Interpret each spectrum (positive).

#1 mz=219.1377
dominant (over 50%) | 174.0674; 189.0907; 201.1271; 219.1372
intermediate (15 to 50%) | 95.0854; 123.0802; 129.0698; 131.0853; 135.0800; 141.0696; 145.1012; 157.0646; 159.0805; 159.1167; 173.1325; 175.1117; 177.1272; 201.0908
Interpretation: The ion is best explained as C14H19O2+. tR 204 s.
Fragment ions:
m/z 95.0854 C7H11+
m/z 123.0802 C8H11O+ loss of C6H8O
m/z 129.0698 C10H9+ loss of C4H10O2
m/z 131.0853 C10H11+ loss of C4H8O2
m/z 135.0800 C9H11O+ loss of C5H8O
m/z 141.0696 C11H9+ loss of C3H10O2
m/z 145.1012 C11H13+ loss of C3H6O2
m/z 157.0646 C11H9O+ loss of C3H10O
m/z 159.0805 C11H11O+ loss of C3H8O
m/z 159.1167 C12H15+ loss of C2H4O2
m/z 173.1325 C13H17+ loss of CH2O2
m/z 175.1117 C12H15O+ loss of C2H4O
m/z 177.1272 C12H17O+ loss of C2H2O
m/z 189.0907 C12H13O2+ loss of C2H6
m/z 201.1271 C14H17O+ loss of H2O
m/z 219.1372 C14H19O2+ precursor

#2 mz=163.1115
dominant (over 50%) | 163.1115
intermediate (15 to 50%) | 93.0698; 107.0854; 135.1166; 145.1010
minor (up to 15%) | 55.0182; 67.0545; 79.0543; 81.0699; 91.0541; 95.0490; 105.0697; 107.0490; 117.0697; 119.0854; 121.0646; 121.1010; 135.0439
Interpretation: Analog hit: Dihydrojasmonic Acid | CCCCCC1C(=O)CCC1CC(=O)O | [M+H-2H2O]+ | delta -14.0157 | -CH2. Ion formula C11H15O+. Treat the relationship as a lead only. tR 200 s.
Fragment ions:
m/z 55.0182 C3H3O+
m/z 67.0545 C5H7+ loss of C6H8O
m/z 79.0543 C6H7+ loss of C5H8O
m/z 81.0699 C6H9+ loss of C5H6O
m/z 91.0541 C7H7+ loss of C4H8O
m/z 93.0698 C7H9+ loss of C4H6O
m/z 95.0490 C6H7O+ loss of C5H8
m/z 105.0697 C8H9+ loss of C3H6O
m/z 107.0490 C7H7O+ loss of C4H8
m/z 107.0854 C8H11+ loss of C3H4O
m/z 117.0697 C9H9+ loss of C2H6O
m/z 119.0854 C9H11+ loss of C2H4O
m/z 121.0646 C8H9O+ loss of C3H6
m/z 121.1010 C9H13+ loss of C2H2O
m/z 135.1166 C10H15+ loss of CO
m/z 145.1010 C11H13+ loss of H2O
m/z 163.1115 C11H15O+ precursor

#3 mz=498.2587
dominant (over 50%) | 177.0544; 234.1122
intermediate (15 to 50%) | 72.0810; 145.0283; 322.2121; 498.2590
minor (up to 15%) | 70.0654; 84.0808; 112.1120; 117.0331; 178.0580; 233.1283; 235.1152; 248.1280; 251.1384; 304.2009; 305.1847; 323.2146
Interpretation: C27H35N3O6, seen as [M+H]+. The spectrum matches Di-feruloyl-spermidine, COc1cc(C=CC(=O)NCCCCNCCCNC(=O)C=Cc2ccc(O)c(OC)c2)ccc1O (MSI level 2). tR 185 s.
Fragment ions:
m/z 145.0283 C9H5O2+
m/z 177.0544 C10H9O3+ feruloyl acylium
m/z 234.1122 C13H16NO3+
m/z 305.1847 C17H25N2O3+
m/z 322.2121 C17H28N3O3+
m/z 498.2590 C27H36N3O6+ precursor

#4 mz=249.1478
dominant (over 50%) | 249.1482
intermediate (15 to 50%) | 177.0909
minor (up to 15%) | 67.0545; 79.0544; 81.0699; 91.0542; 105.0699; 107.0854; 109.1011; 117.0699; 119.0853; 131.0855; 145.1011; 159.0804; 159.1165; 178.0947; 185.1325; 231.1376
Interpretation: Likely formula C15H20O3 ([M+H]+, ion C15H21O3+). Estimated probability 0.85. tR 188 s.
Fragment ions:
m/z 67.0545 C5H7+
m/z 79.0544 C6H7+
m/z 81.0699 C6H9+
m/z 91.0542 C7H7+
m/z 105.0699 C8H9+
m/z 107.0854 C8H11+
m/z 109.1011 C8H13+
m/z 117.0699 C9H9+
m/z 119.0853 C9H11+
m/z 131.0855 C10H11+
m/z 145.1011 C11H13+
m/z 159.0804 C11H11O+ loss of C4H10O2
m/z 159.1165 C12H15+ loss of C3H6O3
m/z 177.0909 C11H13O2+ loss of C4H8O
m/z 185.1325 C14H17+ loss of CH2O2 + H2O
m/z 231.1376 C15H19O2+ loss of H2O
m/z 249.1482 C15H21O3+ precursor

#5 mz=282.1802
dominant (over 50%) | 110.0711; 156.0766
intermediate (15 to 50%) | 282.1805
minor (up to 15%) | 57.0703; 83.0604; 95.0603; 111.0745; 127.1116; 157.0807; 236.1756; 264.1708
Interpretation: [M+H]+ of C14H23N3O3; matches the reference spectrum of CCCCCCCC(=O)NC(Cc1c[nH]cn1)C(=O)O. Could also be His-C8:0 (CCCCCCCC(=O)NC(Cc1ncc[nH]1)C(=O)O). tR 189 s.
Fragment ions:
m/z 95.0603 C5H7N2+
m/z 110.0711 C5H8N3+
m/z 156.0766 C6H10N3O2+
m/z 236.1756 C13H22N3O+ loss of CH2O2
m/z 264.1708 C14H22N3O2+ loss of H2O
m/z 282.1805 C14H24N3O3+ precursor

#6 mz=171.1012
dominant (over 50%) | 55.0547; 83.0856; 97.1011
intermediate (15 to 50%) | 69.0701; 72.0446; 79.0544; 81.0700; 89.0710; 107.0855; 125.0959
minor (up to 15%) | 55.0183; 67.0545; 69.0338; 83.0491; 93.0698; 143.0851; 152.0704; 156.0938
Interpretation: The ion is C9H15O3+. Likely class: Lactones. Estimated probability 1.00. tR 195 s.
Fragment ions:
m/z 55.0183 C3H3O+
m/z 55.0547 C4H7+
m/z 67.0545 C5H7+
m/z 69.0338 C4H5O+
m/z 69.0701 C5H9+
m/z 79.0544 C6H7+ loss of C3H8O3
m/z 81.0700 C6H9+ loss of C3H6O3
m/z 83.0491 C5H7O+ loss of C4H8O2
m/z 83.0856 C6H11+ loss of C3H4O3
m/z 93.0698 C7H9+ loss of C2H6O3
m/z 97.1011 C7H13+ loss of C2H2O3
m/z 107.0855 C8H11+ loss of CH2O2 + H2O
m/z 125.0959 C8H13O+ loss of CH2O2

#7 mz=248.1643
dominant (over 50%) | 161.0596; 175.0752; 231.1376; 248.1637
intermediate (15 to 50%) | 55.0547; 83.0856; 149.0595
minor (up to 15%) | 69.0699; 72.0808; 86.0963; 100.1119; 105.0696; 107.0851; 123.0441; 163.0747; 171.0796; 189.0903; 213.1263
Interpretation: Likely formula C15H18O2 ([M+NH4]+, ion C15H22NO2+). Estimated probability 0.83. tR 183 s.
Fragment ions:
m/z 55.0547 C4H7+
m/z 69.0699 C5H9+
m/z 83.0856 C6H11+
m/z 105.0696 C8H9+
m/z 107.0851 C8H11+
m/z 123.0441 C7H7O2+
m/z 149.0595 C9H9O2+ loss of C6H13N
m/z 161.0596 C10H9O2+ loss of C5H13N
m/z 163.0747 C10H11O2+ loss of C5H11N
m/z 171.0796 C12H11O+ loss of C3H11NO
m/z 175.0752 C11H11O2+ loss of C4H11N
m/z 189.0903 C12H13O2+ loss of C3H9N
m/z 213.1263 C15H17O+ loss of H2O + NH3
m/z 231.1376 C15H19O2+ loss of NH3
m/z 248.1637 C15H22NO2+ precursor

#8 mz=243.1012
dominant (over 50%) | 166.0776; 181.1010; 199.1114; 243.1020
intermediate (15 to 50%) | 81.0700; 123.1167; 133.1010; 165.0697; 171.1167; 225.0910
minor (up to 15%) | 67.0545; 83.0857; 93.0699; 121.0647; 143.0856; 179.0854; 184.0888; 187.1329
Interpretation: The ion is C15H15O3+. Estimated probability 1.00. tR 211 s.
Fragment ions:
m/z 67.0545 C5H7+
m/z 81.0700 C6H9+
m/z 93.0699 C7H9+
m/z 121.0647 C8H9O+
m/z 143.0856 C11H11+
m/z 165.0697 C13H9+ loss of C2H6O3
m/z 166.0776 C13H10+•
m/z 171.1167 C13H15+ loss of C2O3
m/z 179.0854 C14H11+ loss of CH2O2 + H2O
m/z 181.1010 C14H13+ loss of CH2O3
m/z 184.0888 C13H12O+•
m/z 199.1114 C14H15O+ loss of CO2
m/z 225.0910 C15H13O2+ loss of H2O
m/z 243.1020 C15H15O3+ precursor

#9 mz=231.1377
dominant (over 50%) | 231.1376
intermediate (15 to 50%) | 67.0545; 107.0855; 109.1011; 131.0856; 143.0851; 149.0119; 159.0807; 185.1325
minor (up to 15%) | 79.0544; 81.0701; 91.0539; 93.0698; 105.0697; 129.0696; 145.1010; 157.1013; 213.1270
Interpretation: The ion is C15H19O2+. Estimated probability 1.00. tR 188 s.
Fragment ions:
m/z 67.0545 C5H7+
m/z 79.0544 C6H7+
m/z 81.0701 C6H9+
m/z 91.0539 C7H7+
m/z 93.0698 C7H9+
m/z 105.0697 C8H9+
m/z 107.0855 C8H11+
m/z 109.1011 C8H13+
m/z 129.0696 C10H9+
m/z 131.0856 C10H11+
m/z 143.0851 C11H11+ loss of C4H8O2
m/z 145.1010 C11H13+ loss of C4H6O2
m/z 157.1013 C12H13+ loss of C3H6O2
m/z 159.0807 C11H11O+ loss of C4H8O
m/z 185.1325 C14H17+ loss of CH2O2
m/z 213.1270 C15H17O+ loss of H2O
m/z 231.1376 C15H19O2+ precursor

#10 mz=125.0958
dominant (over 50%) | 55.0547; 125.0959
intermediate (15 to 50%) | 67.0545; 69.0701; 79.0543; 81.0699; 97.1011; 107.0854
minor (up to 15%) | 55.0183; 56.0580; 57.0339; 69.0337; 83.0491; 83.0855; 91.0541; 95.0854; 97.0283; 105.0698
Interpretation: The ion is C8H13O+. Estimated probability 1.00. tR 194 s.
Fragment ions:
m/z 55.0183 C3H3O+ loss of C5H10
m/z 55.0547 C4H7+ loss of C4H6O
m/z 57.0339 C3H5O+ loss of C5H8
m/z 67.0545 C5H7+ loss of C3H6O
m/z 69.0337 C4H5O+ loss of C4H8
m/z 69.0701 C5H9+ loss of C3H4O
m/z 79.0543 C6H7+ loss of C2H6O
m/z 81.0699 C6H9+ loss of C2H4O
m/z 83.0491 C5H7O+ loss of C3H6
m/z 83.0855 C6H11+ loss of C2H2O
m/z 91.0541 C7H7+ loss of CH6O
m/z 97.1011 C7H13+ loss of CO
m/z 107.0854 C8H11+ loss of H2O
m/z 125.0959 C8H13O+ precursor

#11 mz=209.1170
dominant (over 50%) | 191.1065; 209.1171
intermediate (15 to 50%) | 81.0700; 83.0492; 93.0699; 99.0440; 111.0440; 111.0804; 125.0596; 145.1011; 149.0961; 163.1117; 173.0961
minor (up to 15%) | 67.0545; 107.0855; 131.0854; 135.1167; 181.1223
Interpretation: The ion is C12H17O3+. Estimated probability 1.00. tR 211 s.
Fragment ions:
m/z 67.0545 C5H7+
m/z 81.0700 C6H9+
m/z 83.0492 C5H7O+
m/z 93.0699 C7H9+
m/z 99.0440 C5H7O2+
m/z 107.0855 C8H11+
m/z 111.0440 C6H7O2+ loss of C6H10O
m/z 111.0804 C7H11O+ loss of C5H6O2
m/z 125.0596 C7H9O2+ loss of C5H8O
m/z 131.0854 C10H11+ loss of C2H6O3
m/z 135.1167 C10H15+ loss of C2H2O3
m/z 145.1011 C11H13+ loss of CH2O2 + H2O
m/z 149.0961 C10H13O+ loss of C2H4O2
m/z 163.1117 C11H15O+ loss of CH2O2
m/z 173.0961 C12H13O+ loss of 2 H2O
m/z 181.1223 C11H17O2+ loss of CO
m/z 191.1065 C12H15O2+ loss of H2O
m/z 209.1171 C12H17O3+ precursor

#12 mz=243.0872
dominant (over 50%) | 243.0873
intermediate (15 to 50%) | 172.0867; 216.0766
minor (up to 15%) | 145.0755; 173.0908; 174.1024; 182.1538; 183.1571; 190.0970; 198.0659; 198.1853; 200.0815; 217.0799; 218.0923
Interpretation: Level 2: lumichrome | C12H10N4O2 | [M+H]+ | Cc1cc2nc3[nH]c(=O)[nH]c(=O)c3nc2cc1C A positional isomer or stereoisomer could give the same spectrum. tR 194 s.
Fragment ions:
m/z 145.0755 C9H9N2+ loss of C3H2N2O2
m/z 172.0867 C10H10N3+ loss of C2HNO2
m/z 198.0659 C11H8N3O+ loss of CH3NO
m/z 200.0815 C11H10N3O+ loss of HNCO
m/z 216.0766 C11H10N3O2+ loss of HCN
m/z 243.0873 C12H11N4O2+ precursor

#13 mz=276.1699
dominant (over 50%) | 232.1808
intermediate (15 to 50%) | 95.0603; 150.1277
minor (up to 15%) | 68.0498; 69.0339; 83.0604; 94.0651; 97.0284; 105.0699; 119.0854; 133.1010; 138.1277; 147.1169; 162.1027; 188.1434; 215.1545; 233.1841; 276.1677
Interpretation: The ion is C15H22N3O2+. Estimated probability 0.95. tR 207 s.
Fragment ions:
m/z 94.0651 C6H8N+
m/z 95.0603 C5H7N2+
m/z 138.1277 C9H16N+
m/z 150.1277 C10H16N+
m/z 162.1027 C9H12N3+
m/z 188.1434 C13H18N+ loss of C2H4N2O2
m/z 232.1808 C14H22N3+ loss of CO2
m/z 276.1677 C15H22N3O2+ precursor
Structure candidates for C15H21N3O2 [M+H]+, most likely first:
CCCCCc1cccn1C(Cc1cnc[nH]1)C(=O)O (in silico) 0.12
other 0.88

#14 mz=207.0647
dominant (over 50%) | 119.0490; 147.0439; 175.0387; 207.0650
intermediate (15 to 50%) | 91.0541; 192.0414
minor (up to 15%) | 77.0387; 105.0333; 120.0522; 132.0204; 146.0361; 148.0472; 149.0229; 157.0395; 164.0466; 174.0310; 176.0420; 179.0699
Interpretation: Putatively Sinapic acid (C11H12O5, [M+H-H2O]+): COc1cc(C=CC(=O)O)cc(OC)c1O. tR 189 s.
Fragment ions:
m/z 77.0387 C6H5+ phenyl
m/z 91.0541 C7H7+ benzyl/tropylium
m/z 105.0333 C7H5O+
m/z 119.0490 C8H7O+ loss of C3H4O3
m/z 147.0439 C9H7O2+ coumaroyl acylium
m/z 149.0229 C8H5O3+ loss of C3H6O
m/z 175.0387 C10H7O3+ loss of CH4O
m/z 179.0699 C10H11O3+ loss of CO
m/z 192.0414 C10H8O4+•
m/z 207.0650 C11H11O4+ precursor

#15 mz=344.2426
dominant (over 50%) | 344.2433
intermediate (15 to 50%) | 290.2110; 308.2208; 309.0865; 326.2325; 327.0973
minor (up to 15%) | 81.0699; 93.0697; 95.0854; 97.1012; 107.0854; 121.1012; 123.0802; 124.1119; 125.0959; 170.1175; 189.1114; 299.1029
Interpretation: The ion is C18H34NO5+. Estimated probability 0.92. tR 210 s.
Fragment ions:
m/z 81.0699 C6H9+
m/z 93.0697 C7H9+
m/z 95.0854 C7H11+
m/z 97.1012 C7H13+
m/z 107.0854 C8H11+
m/z 121.1012 C9H13+
m/z 123.0802 C8H11O+
m/z 124.1119 C8H14N+
m/z 125.0959 C8H13O+
m/z 170.1175 C9H16NO2+
m/z 189.1114 C9H17O4+
m/z 290.2110 C18H28NO2+ loss of 3 H2O
m/z 308.2208 C18H30NO3+ loss of 2 H2O
m/z 326.2325 C18H32NO4+ loss of H2O
m/z 344.2433 C18H34NO5+ precursor

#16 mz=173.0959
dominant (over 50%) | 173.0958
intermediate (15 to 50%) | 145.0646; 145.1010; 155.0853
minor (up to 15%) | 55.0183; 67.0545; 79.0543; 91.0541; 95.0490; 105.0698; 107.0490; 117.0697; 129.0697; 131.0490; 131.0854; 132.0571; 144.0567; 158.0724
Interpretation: The ion is C12H13O+. Estimated probability 1.00. tR 200 s.
Fragment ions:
m/z 55.0183 C3H3O+
m/z 67.0545 C5H7+
m/z 79.0543 C6H7+ loss of C6H6O
m/z 91.0541 C7H7+ loss of C5H6O
m/z 95.0490 C6H7O+ loss of C6H6
m/z 105.0698 C8H9+ loss of C4H4O
m/z 107.0490 C7H7O+ loss of C5H6
m/z 117.0697 C9H9+ loss of C3H4O
m/z 129.0697 C10H9+ loss of C2H4O
m/z 131.0490 C9H7O+ loss of C3H6
m/z 131.0854 C10H11+ loss of C2H2O
m/z 132.0571 C9H8O+•
m/z 144.0567 C10H8O+•
m/z 145.0646 C10H9O+ loss of C2H4
m/z 145.1010 C11H13+ loss of CO
m/z 155.0853 C12H11+ loss of H2O
m/z 158.0724 C11H10O+•
m/z 173.0958 C12H13O+ precursor

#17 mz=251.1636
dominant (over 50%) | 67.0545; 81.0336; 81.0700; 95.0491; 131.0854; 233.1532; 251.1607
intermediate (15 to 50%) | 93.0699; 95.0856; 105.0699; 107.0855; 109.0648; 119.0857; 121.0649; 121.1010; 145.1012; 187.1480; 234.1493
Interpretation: Not annotated. tR 212 s.

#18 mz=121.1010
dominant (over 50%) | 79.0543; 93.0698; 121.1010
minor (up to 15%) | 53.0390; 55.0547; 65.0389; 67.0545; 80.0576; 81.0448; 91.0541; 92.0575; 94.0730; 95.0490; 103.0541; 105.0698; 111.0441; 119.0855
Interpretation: The ion is C9H13+. Estimated probability 1.00. tR 199 s.
Fragment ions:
m/z 55.0547 C4H7+ loss of C5H6
m/z 67.0545 C5H7+ loss of C4H6
m/z 79.0543 C6H7+ loss of C3H6
m/z 91.0541 C7H7+ loss of C2H6
m/z 93.0698 C7H9+ loss of C2H4
m/z 105.0698 C8H9+ loss of CH4
m/z 121.1010 C9H13+ precursor

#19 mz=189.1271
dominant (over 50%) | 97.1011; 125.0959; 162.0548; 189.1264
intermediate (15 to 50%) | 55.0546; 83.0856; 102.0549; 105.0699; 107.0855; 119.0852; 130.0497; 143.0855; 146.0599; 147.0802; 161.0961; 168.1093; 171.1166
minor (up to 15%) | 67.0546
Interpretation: The ion is C13H17O+. Estimated probability 0.98. tR 188 s.
Fragment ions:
m/z 55.0546 C4H7+
m/z 67.0546 C5H7+
m/z 83.0856 C6H11+
m/z 97.1011 C7H13+ loss of C6H4O
m/z 105.0699 C8H9+ loss of C5H8O
m/z 107.0855 C8H11+ loss of C5H6O
m/z 119.0852 C9H11+ loss of C4H6O
m/z 125.0959 C8H13O+ loss of C5H4
m/z 143.0855 C11H11+ loss of C2H6O
m/z 147.0802 C10H11O+ loss of C3H6
m/z 161.0961 C11H13O+ loss of C2H4
m/z 171.1166 C13H15+ loss of H2O
m/z 189.1264 C13H17O+ precursor

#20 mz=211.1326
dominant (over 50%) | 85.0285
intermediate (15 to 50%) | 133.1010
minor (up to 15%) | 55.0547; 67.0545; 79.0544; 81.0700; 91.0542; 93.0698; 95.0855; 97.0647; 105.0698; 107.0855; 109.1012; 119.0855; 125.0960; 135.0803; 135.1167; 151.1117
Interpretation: The ion is C12H19O3+. Estimated probability 0.99. tR 210 s.
Fragment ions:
m/z 67.0545 C5H7+
m/z 79.0544 C6H7+
m/z 81.0700 C6H9+
m/z 85.0285 C4H5O2+
m/z 91.0542 C7H7+
m/z 93.0698 C7H9+
m/z 105.0698 C8H9+
m/z 107.0855 C8H11+
m/z 109.1012 C8H13+
m/z 119.0855 C9H11+ loss of C3H8O3
m/z 125.0960 C8H13O+ loss of C4H6O2
m/z 133.1010 C10H13+ loss of C2H6O3
m/z 135.1167 C10H15+ loss of C2H4O3
m/z 151.1117 C10H15O+ loss of C2H4O2

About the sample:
Source given for the study: C57BL/6N
MS platform: Q Exactive
Preparation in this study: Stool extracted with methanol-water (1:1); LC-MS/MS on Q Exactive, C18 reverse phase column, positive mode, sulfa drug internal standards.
Latitude and longitude as deposited: 42.06 N, 87.67 W
Time: necropsy
Method: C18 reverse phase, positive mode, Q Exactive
Material: control food
Extract: methanol-water (1:1)
Study: ONR Primary - Stool
MassIVE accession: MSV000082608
